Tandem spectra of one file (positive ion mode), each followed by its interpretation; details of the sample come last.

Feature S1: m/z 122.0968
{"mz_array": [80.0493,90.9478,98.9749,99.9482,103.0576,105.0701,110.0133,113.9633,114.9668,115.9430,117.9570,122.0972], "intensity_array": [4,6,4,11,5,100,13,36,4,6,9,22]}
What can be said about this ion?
Fragments: 105.0701 C8H9+, 80.0493 C5H6N+. Ion formula C8H12N+; adduct and structure open. Estimated probability 0.98. Retention 12.7 min.

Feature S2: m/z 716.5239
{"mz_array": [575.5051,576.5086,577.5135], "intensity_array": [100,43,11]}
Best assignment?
phosphatidylethanolamine; PE 34:2; C39H74NO8P; [M+H]+. Retention 11.5 min.

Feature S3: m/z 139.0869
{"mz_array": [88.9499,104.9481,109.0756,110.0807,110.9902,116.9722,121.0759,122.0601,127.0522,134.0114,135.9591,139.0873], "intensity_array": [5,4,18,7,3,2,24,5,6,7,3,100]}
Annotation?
Ion C7H11N2O+, likely [M+H]+ of C7H10N2O; structure open. Estimated probability 0.94. Retention 11.0 min.
Candidates for C7H10N2O [M+H]+, with the chance of each: 0.20 (3-amino-5-methyl-4-pyridinyl)methanol, Cc1cncc(N)c1CO; 0.08 3-(2-methyl-1H-imidazol-5-yl)prop-2-en-1-ol, Cc1ncc(C=CCO)[nH]1; 0.07 O=CC1CN2CCCC2=N1; 0.65 none of these

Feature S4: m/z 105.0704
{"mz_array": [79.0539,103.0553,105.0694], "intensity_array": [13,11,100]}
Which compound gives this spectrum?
Ion formula C8H9+; adduct and structure open. Estimated probability 1.00. Retention 11.2 min.
Candidates for C8H10O [M+H-H2O]+, with the chance of each: 0.26 1-Phenylethanol, CC(O)c1ccccc1; 0.04 1-ethenylcyclohexa-2,4-dien-1-ol, C=CC1(O)C=CC=CC1; 0.70 none of these

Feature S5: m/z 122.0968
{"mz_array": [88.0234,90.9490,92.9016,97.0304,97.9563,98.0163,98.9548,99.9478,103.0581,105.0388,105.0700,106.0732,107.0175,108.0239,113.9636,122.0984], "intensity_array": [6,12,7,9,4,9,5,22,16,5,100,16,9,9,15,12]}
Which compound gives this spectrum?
Ion formula C8H12N+; adduct and structure open. Estimated probability 0.98. Retention 12.6 min.

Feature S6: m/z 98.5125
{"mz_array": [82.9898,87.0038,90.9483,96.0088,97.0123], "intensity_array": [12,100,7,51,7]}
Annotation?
Unknown. Retention 11.1 min.

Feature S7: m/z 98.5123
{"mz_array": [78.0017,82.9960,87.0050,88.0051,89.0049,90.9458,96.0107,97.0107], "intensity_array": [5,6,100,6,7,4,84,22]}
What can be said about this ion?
Unassigned. Retention 12.2 min.

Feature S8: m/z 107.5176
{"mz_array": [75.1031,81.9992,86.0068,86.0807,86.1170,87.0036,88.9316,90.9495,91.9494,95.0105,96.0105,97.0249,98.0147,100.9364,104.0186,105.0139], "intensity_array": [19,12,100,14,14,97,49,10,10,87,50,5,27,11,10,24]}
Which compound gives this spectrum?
Unassigned. Retention 10.3 min.

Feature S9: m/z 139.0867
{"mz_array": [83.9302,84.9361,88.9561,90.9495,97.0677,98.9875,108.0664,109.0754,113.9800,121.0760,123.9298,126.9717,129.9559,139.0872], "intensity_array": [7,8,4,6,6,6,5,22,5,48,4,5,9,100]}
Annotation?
Ion C7H11N2O+, likely [M+H]+ of C7H10N2O; structure open. Estimated probability 0.97. Retention 10.6 min.
Candidates for C7H10N2O [M+H]+, with the chance of each: 0.10 2-(6-methylpyrazin-2-yl)ethanol, Cc1cncc(CCO)n1; 0.09 (5-cyclopropyl-1H-imidazol-2-yl)methanol, OCc1ncc(C2CC2)[nH]1; 0.09 3-(2-methyl-1H-imidazol-5-yl)prop-2-en-1-ol, Cc1ncc(C=CCO)[nH]1; 0.07 2-(5-methylpyrimidin-2-yl)ethanol, Cc1cnc(CCO)nc1; 0.65 none of these

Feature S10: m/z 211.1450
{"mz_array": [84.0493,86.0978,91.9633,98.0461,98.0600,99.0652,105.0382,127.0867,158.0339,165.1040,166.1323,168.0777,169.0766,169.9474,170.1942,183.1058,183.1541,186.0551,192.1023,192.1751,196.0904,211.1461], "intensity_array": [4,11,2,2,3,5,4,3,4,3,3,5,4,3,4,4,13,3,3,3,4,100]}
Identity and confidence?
Unknown. Retention 11.4 min.

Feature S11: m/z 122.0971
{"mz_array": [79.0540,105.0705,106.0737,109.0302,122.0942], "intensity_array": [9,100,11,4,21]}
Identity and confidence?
Ion formula C8H12N+; adduct and structure open. Likely class: Benzene and substituted derivatives. Estimated probability 1.00. Retention 11.1 min.

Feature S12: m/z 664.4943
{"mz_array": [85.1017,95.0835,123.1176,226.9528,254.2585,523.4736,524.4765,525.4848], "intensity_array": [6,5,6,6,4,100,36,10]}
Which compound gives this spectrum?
Main product ions: 525.4848 C33H65O4+, 523.4736 C33H63O4+, 123.1176 C9H15+, 85.1017 C6H13+. Lipid: PE 30:0 (C35H70NO8P, [M+H]+). Retention 10.0 min.

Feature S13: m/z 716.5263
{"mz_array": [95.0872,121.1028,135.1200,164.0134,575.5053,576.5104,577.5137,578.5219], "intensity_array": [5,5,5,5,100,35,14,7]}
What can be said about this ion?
Fragments are those of a phosphatidylethanolamine. Mass fits PE 34:2, C39H74NO8P, as [M+H]+. Retention 11.5 min.

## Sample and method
Source: Escherichia coli
MS platform: maXis 4G
Preparation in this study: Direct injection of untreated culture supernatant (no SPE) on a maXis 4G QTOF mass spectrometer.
Extract: untreated, no SPE
Material: culture supernatant
Method: direct injection, maXis 4G
Setting: American Gut bloom isolates
Title: AMG Bloom Attack untreated supernatant
